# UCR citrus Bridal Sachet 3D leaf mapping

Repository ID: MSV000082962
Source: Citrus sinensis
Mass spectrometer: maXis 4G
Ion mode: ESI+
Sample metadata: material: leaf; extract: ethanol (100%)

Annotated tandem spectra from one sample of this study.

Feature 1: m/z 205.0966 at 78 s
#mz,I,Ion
83.0440,5,
85.0246,6,
86.9863,7,
105.0310,6,
117.0298,6,
118.0624,14,
128.0682,6,
132.0819,9,
134.9984,7,
142.9635,6,
144.0769,8,
145.9445,6,
146.0564,23,
152.0536,7,
158.0859,9,
159.0908,9,C10H11N2+
159.9413,6,
160.0008,5,
166.9671,6,
171.0236,11,
174.0216,6,
174.0644,8,
176.0525,12,
177.0200,11,
178.0860,7,C10H12NO2+
179.0128,6,
182.0365,7,
182.0621,6,
188.0285,9,
188.0702,100,C11H10NO2+
189.0708,9,
191.0731,7,
192.0110,10,
196.0599,10,
199.1214,7,
205.0942,42,precursor
Interpretation: Ion formula C11H13N2O2+; adduct and structure open.
Structure candidates for C11H12N2O2 [M+H]+, most likely first: Tryptophan, NC(Cc1c[nH]c2ccccc12)C(=O)O: 0.25; something else: 0.75

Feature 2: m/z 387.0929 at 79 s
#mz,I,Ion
117.0293,2,
118.0396,4,
122.0238,3,
145.0271,29,C9H5O2+
146.0342,3,
173.0856,4,
177.0058,2,
177.0526,100,C10H9O3+
178.0537,5,
301.0847,4,
Interpretation: Likely formula C16H18O11 ([M+H]+, ion C16H19O11+).
Structure candidates for C16H18O11 [M+H]+, most likely first: O-Feruloylgalactaric acid, COc1cc(C=CC(=O)OC(C(=O)O)C(O)C(O)C(O)C(=O)O)ccc1O: 0.30; something else: 0.70

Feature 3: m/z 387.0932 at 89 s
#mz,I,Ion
117.0336,4,
145.0274,15,C9H5O2+
146.0421,4,
149.0556,9,
150.0597,3,
163.0387,4,C9H7O3+
177.0544,100,C10H9O3+
178.0531,10,
189.0012,5,C6H5O7+
194.0567,4,
209.0683,4,
218.0429,4,
251.0881,4,C13H15O5+
252.1352,4,
314.0688,2,
315.9197,2,
317.7805,6,
385.1630,4,
Interpretation: Likely formula C16H18O11 ([M+H]+, ion C16H19O11+).
Structure candidates for C16H18O11 [M+H]+, most likely first: O-Feruloylgalactaric acid, COc1cc(C=CC(=O)OC(C(=O)O)C(O)C(O)C(O)C(=O)O)ccc1O: 0.30; something else: 0.70

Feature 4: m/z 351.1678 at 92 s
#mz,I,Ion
115.0457,6,
135.1151,8,C10H15+
145.0247,40,C4H5N2O4+
146.0391,5,
149.0503,5,
175.1198,33,
177.0538,98,C10H9O3+
178.0562,22,
195.0719,7,C4H11N4O5+
230.1112,5,C9H16N3O4+
242.0965,5,
257.0294,5,
272.1078,3,
276.1035,7,
293.1292,6,
323.1094,6,
333.0508,5,
334.0979,5,
335.1526,4,
349.1076,4,
351.1677,100,precursor
Interpretation: Likely formula C16H22N4O5 ([M+H]+, ion C16H23N4O5+). Likely class: Carboxylic acids and derivatives.
Structure candidates for C16H22N4O5 [M+H]+, most likely first: COc1cc(C=CC(=O)NC(CCCNC(=N)N)C(=O)O)ccc1O (in silico): 0.20; COc1ccc(C=CC(=O)NC(CCCN=C(N)N)C(=O)O)cc1O: 0.06; something else: 0.74

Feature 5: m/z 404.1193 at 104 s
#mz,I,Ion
105.0142,6,
145.0236,31,
145.1708,5,
146.0529,6,
149.0559,5,
159.0249,13,
176.0934,6,
177.0535,100,C10H9O3+
178.0625,17,
189.0340,5,
213.0353,6,
214.0644,7,
249.0071,9,
259.0678,13,
259.1105,14,
313.1171,8,
374.0388,8,
380.0705,9,
383.0704,5,
388.1614,10,
402.1800,5,
Interpretation: Ion formula C16H22NO11+; adduct and structure open. Another ion of the same compound would help confirm this.

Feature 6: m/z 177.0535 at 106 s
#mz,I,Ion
89.0334,4,
106.0372,6,
116.9940,4,
117.0268,13,
118.0282,6,
118.0426,9,
145.0266,69,C9H5O2+
146.0308,5,
149.0099,4,
162.0305,6,
172.9499,5,
177.0524,100,precursor
Interpretation: Likely formula C10H8O3 ([M+H]+, ion C10H9O3+).

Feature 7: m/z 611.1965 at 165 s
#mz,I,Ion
85.0239,9,
129.0517,10,
147.0633,12,C6H11O4+
153.0161,9,
177.0539,11,C10H9O3+
195.0229,3,
258.0508,5,
263.0535,2,C13H11O6+
281.0641,3,C13H13O7+
286.0482,9,
287.0518,2,
301.0708,37,C16H13O6+
302.0727,8,
303.0863,100,C16H15O6+
304.0881,12,
345.0967,6,C18H17O7+
413.1231,4,C22H21O8+
431.1317,8,C22H23O9+
432.1356,2,
449.1450,14,C22H25O10+
450.1424,2,
463.1256,28,
464.1285,8,
465.1407,26,C22H25O11+
466.1413,5,
609.1813,17,
Interpretation: [M+H]+ of C28H34O15. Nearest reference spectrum Hesperidin, COc1ccc(C2CC(=O)c3c(O)cc(OC4OC(COC5OC(C)C(O)C(O)C5O)C(O)C(O)C4O)cc3O2)cc1O; the fit is partial, so an isomer is as likely. Alternative with the same formula: Neohesperidin (COc1ccc(C2CC(=O)c3c(O)cc(OC4OC(CO)C(O)C(O)C4OC4OC(C)C(O)C(O)C4O)cc3O2)cc1O). Compound class: Phenylpropanoids and polyketides / Flavonoids.

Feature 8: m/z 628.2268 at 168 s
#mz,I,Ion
85.0201,7,
97.0282,12,C5H5O2+
129.0500,10,
147.0604,5,
151.0672,5,
153.0148,20,
161.0187,6,
177.0565,11,
195.0188,5,
231.9844,5,
245.0627,5,C10H13O7+
263.0568,15,
303.0862,100,C16H15O6+
304.0884,24,
315.0847,8,C17H15O6+
317.0652,11,C16H13O7+
359.0443,12,C10H15O14+
377.0512,17,
431.1391,6,C15H27O14+
431.1708,6,
433.1165,6,C14H25O15+
443.0695,6,
449.1444,44,
450.1469,6,
465.0754,6,
465.1333,17,C22H25O11+
476.1134,13,
479.1251,5,
479.1809,9,
485.0836,5,
487.1273,7,
503.0909,6,
521.1035,10,
611.2068,6,
613.2037,7,
625.3757,7,
Interpretation: Neohesperidin, COc1ccc(C2CC(=O)c3c(O)cc(OC4OC(CO)C(O)C(O)C4OC4OC(C)C(O)C(O)C4O)cc3O2)cc1O or a close isomer (C28H34O15, [M+NH4]+).
Structure candidates for C28H34O15 [M+NH4]+, most likely first: Hesperidin, COc1ccc(C2CC(=O)c3c(O)cc(OC4OC(COC5OC(C)C(O)C(O)C5O)C(O)C(O)C4O)cc3O2)cc1O: 0.30; Neohesperidin, COc1ccc(C2CC(=O)c3c(O)cc(OC4OC(CO)C(O)C(O)C4OC4OC(C)C(O)C(O)C4O)cc3O2)cc1O: 0.14; COc1ccc(C2CC(=O)c3c(O)cc(OC4OC(CO)C(OC5OC(C)C(O)C(O)C5O)C(O)C4O)cc3O2)cc1O: 0.07; something else: 0.49

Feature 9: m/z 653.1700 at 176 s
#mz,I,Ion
97.0228,3,
105.0379,2,
109.0238,4,
127.0388,7,C6H7O3+
143.0026,2,
145.0453,2,
163.0542,2,
205.1003,3,
261.0478,3,
271.0750,4,C19H11O2+
332.0541,20,
333.0530,3,
347.0767,100,C17H15O8+
348.0806,18,
349.0783,2,
403.0470,3,
653.1733,6,precursor
Interpretation: Ion formula C29H33O17+; adduct and structure open.

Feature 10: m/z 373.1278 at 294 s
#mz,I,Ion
114.9444,2,
147.0403,2,
165.0114,2,
272.0677,2,
283.0720,3,C20H11O2+
283.1024,4,
285.0741,2,C16H13O5+
296.0594,3,
297.0750,2,C17H13O5+
299.0945,2,
310.0360,2,
311.9850,2,
312.0965,10,
312.9352,2,
313.0724,2,C17H13O6+
315.0869,11,C17H15O6+
323.0532,4,
325.0651,2,
327.0861,4,C18H15O6+
328.0867,2,
329.1068,10,
330.0793,2,
337.0811,2,
339.0868,3,C19H15O6+
340.0945,5,
341.0630,5,
341.1057,3,
343.0782,32,C18H15O7+
344.0859,11,
344.8315,2,
347.1442,2,
357.0960,10,C19H17O7+
357.3184,2,
358.1090,7,
359.1206,2,
373.1281,100,precursor
Interpretation: Ion formula C20H21O7+; adduct and structure open. Likely class: Flavonoids.

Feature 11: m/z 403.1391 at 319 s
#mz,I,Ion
133.0969,4,
165.0429,6,
167.9998,4,
168.0624,5,
183.0375,7,
201.0521,6,C12H9O3+
211.0252,11,
241.0584,3,
258.0539,5,
267.0677,5,
269.0798,3,
269.1736,7,
272.0630,3,
299.0859,4,
299.9827,6,
312.0586,4,
327.0504,4,
327.0898,6,
343.0164,7,
350.6996,6,
353.0969,3,
357.0960,4,C19H17O7+
358.0651,20,
361.3152,5,
365.1084,4,
367.2482,4,
369.0836,4,
369.7215,4,
373.0921,100,C19H17O8+
374.0749,8,
374.1085,7,
375.0907,4,
386.3304,5,
387.1100,4,
388.1311,22,
403.1403,83,precursor
Interpretation: Ion formula C21H23O8+; adduct and structure open. Likely class: Flavonoids.

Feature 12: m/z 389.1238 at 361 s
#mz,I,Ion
115.0822,1,
149.0160,1,
149.0650,1,
167.0346,1,C8H7O4+
169.0119,1,C7H5O5+
197.0076,3,C8H5O6+
238.9261,1,
261.0042,1,
275.0662,1,
306.9260,1,
313.0693,1,C17H13O6+
316.0567,1,
325.0411,1,
326.9681,1,
327.0902,1,
328.0910,1,
333.0940,1,C17H17O7+
340.0842,1,
341.0641,6,C18H13O7+
343.0038,1,
343.0455,1,
345.0750,1,
355.0704,1,
356.0923,2,
358.0045,1,
359.0772,18,C18H15O8+
360.0775,1,
361.0930,2,C18H17O8+
362.9247,1,
373.0979,4,
374.1027,1,
375.0043,1,
375.1066,2,C19H19O8+
380.9317,1,
386.0729,1,
389.1231,100,precursor
Interpretation: Likely formula C20H20O8 ([M+H]+, ion C20H21O8+). Likely class: Flavonoids.
Structure candidates for C20H20O8 [M+H]+, most likely first: 5-Demethylnobiletin, COc1ccc(-c2cc(=O)c3c(O)c(OC)c(OC)c(OC)c3o2)cc1OC: 0.07; UNII-8YB4C23QVN, COc1ccc(-c2cc(=O)c3c(OC)c(OC)c(O)c(OC)c3o2)cc1OC: 0.04; something else: 0.89

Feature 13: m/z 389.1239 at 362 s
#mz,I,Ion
141.0138,1,
165.0518,1,
165.0738,1,
166.0272,1,
169.0112,2,C7H5O5+
195.0742,1,
197.0021,3,
229.0557,1,
236.0730,1,
267.0558,1,
316.0634,1,
325.0358,1,
327.0527,1,
327.0805,1,
328.0961,1,
329.0372,1,
329.1004,1,C18H17O6+
339.1057,1,
341.0673,6,C18H13O7+
342.0737,1,
343.0451,1,
343.0798,1,C18H15O7+
344.0546,2,
345.0899,1,
349.8992,1,
355.0826,1,C19H15O7+
356.0883,2,
356.1227,1,
359.0775,19,C18H15O8+
360.0772,3,
361.0881,1,
361.3066,1,
373.0931,1,C19H17O8+
374.1009,5,
375.1097,1,
389.1234,100,precursor
Interpretation: Level 3: C20H20O8 | [M+H]+ | 5-Demethylnobiletin or isomer | COc1ccc(-c2cc(=O)c3c(O)c(OC)c(OC)c(OC)c3o2)cc1OC. Class: Flavonoids.

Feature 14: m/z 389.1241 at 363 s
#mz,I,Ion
158.0129,1,
163.0763,1,C10H11O2+
169.0095,1,
197.0075,1,C8H5O6+
198.0078,1,
215.0279,1,
217.0497,1,C12H9O4+
313.0817,1,
315.0525,1,
316.0645,1,
328.0977,1,
331.0819,1,C17H15O7+
334.0557,1,
341.0667,5,C18H13O7+
341.1719,1,
342.0654,1,
356.0878,1,
359.0776,11,C18H15O8+
360.0813,1,
361.0776,1,
373.0828,1,
374.1006,3,
387.3182,1,
389.1241,100,precursor
Interpretation: 5-Demethylnobiletin, COc1ccc(-c2cc(=O)c3c(O)c(OC)c(OC)c(OC)c3o2)cc1OC or a close isomer (C20H20O8, [M+H]+). Likely class: Flavonoids.
Structure candidates for C20H20O8 [M+H]+, most likely first: 5-Demethylnobiletin, COc1ccc(-c2cc(=O)c3c(O)c(OC)c(OC)c(OC)c3o2)cc1OC: 0.41; UNII-8YB4C23QVN, COc1ccc(-c2cc(=O)c3c(OC)c(OC)c(O)c(OC)c3o2)cc1OC: 0.07; something else: 0.52

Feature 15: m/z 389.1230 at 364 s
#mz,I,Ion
165.0607,1,
197.0102,2,
197.0338,1,
240.0381,1,
241.1799,1,
244.9167,1,
254.0562,1,
282.0142,1,
295.2238,1,
303.0232,1,
304.0968,1,
308.0289,1,
325.0441,1,
328.0996,1,
331.0838,1,
341.0627,5,C18H13O7+
342.0578,2,
342.0839,1,
344.0536,2,
344.1635,1,
352.0248,1,
352.6548,1,
356.0904,2,
359.0772,13,C18H15O8+
360.0790,3,
360.9496,1,
366.0181,1,
369.2528,1,
369.3139,1,
371.2452,1,
373.0994,2,
374.1060,3,
378.2219,1,
381.2710,1,
387.2222,2,
389.1245,100,precursor
Interpretation: Likely formula C20H20O8 ([M+H]+, ion C20H21O8+). Likely class: Flavonoids.
Structure candidates for C20H20O8 [M+H]+, most likely first: 5-Demethylnobiletin, COc1ccc(-c2cc(=O)c3c(O)c(OC)c(OC)c(OC)c3o2)cc1OC: 0.21; COc1ccc(-c2cc(=O)c3c(OC)c(OC)c(OC)c(O)c3o2)cc1OC: 0.11; UNII-8YB4C23QVN, COc1ccc(-c2cc(=O)c3c(OC)c(OC)c(O)c(OC)c3o2)cc1OC: 0.08; 4'-hydroxy-3',5,6,7,8-pentamethoxyflavone, COc1cc(-c2cc(=O)c3c(OC)c(OC)c(OC)c(OC)c3o2)ccc1O: 0.03; something else: 0.57

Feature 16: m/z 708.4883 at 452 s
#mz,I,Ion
87.0395,2,
89.0563,11,
90.0593,1,
119.0840,1,C9H11+
121.0624,3,
131.0691,1,C6H11O3+
133.0835,12,
135.0759,1,
147.0779,5,
150.0650,1,
159.1202,1,
165.0906,4,C10H13O2+
166.0918,1,
177.1108,6,C8H17O4+
178.1129,1,
191.1066,1,C12H15O2+
209.1158,1,C12H17O3+
217.1682,1,
219.1253,1,
221.1397,1,
233.1888,15,
234.1915,3,
243.1226,1,C12H19O5+
255.1608,1,
259.2055,1,C18H27O+
265.1645,1,C12H25O6+
277.2169,14,C18H29O2+
278.2176,3,
321.2421,2,C20H33O3+
365.2608,1,
375.2018,1,C18H31O8+
579.3430,1,
691.4609,12,C36H67O12+
692.4616,5,
693.4667,1,
708.4883,100,precursor
Interpretation: Ion formula C36H70NO12+; adduct and structure open.

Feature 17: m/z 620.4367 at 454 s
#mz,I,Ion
87.0406,1,
89.0556,10,
121.0617,4,
131.0687,1,C6H11O3+
133.0831,10,
134.0841,1,
135.0792,2,C9H11O+
147.0776,3,
149.0952,2,C10H13O+
150.0660,1,
155.0657,1,
163.1078,1,
165.0898,4,C10H13O2+
177.1114,5,C8H17O4+
191.1118,1,
209.1155,2,C12H17O3+
217.1739,1,
221.1370,1,C10H21O5+
231.1738,1,
233.1895,9,
234.1936,2,
259.2075,1,
265.1679,1,
277.2171,10,C18H29O2+
278.2188,2,
287.1476,1,C14H23O6+
303.2325,1,
309.1916,1,
321.2434,1,
375.2020,1,
491.2847,2,C24H43O10+
513.2683,1,
603.4099,18,C32H59O10+
604.4097,5,
605.4174,1,
620.4364,100,precursor
Interpretation: Likely formula C32H58O10 ([M+NH4]+, ion C32H62NO10+).
Structure candidates for C32H58O10 [M+NH4]+, most likely first: Igepal CA, CC(C)(C)CC(C)(C)c1ccc(OCCOCCOCCOCCOCCOCCOCCOCCOCCO)cc1: 0.48; CCCCCCCCc1ccc(OCCOCCOCCOCCOCCOCCOCCOCCOCCO)cc1: 0.17; CCCCCCCCc1ccccc1OCCOCCOCCOCCOCCOCCOCCOCCOCCO: 0.03; something else: 0.32

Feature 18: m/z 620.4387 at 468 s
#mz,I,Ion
87.0379,1,
89.0569,7,
103.0504,1,
121.0610,5,
122.0997,1,
131.0701,1,C6H11O3+
133.0843,7,
147.0803,3,C10H11O+
148.0832,1,
149.0959,2,C10H13O+
150.0650,2,
163.1073,1,
165.0889,6,C10H13O2+
175.0966,1,C8H15O4+
177.1119,7,C8H17O4+
178.1145,1,
191.1060,2,C12H15O2+
209.1143,1,
211.1269,1,
211.1413,1,
218.0881,1,
221.1311,1,C17H17+
233.1906,11,
234.1932,1,
275.2487,1,
277.2212,14,
278.2182,1,
321.2461,4,
447.2578,1,C22H39O9+
491.2829,1,C24H43O10+
540.0065,1,
603.4113,20,C32H59O10+
604.4148,7,
604.4930,1,
605.4193,2,
620.4390,100,precursor
Interpretation: Ion formula C32H62NO10+; adduct and structure open. Likely class: Benzene and substituted derivatives.
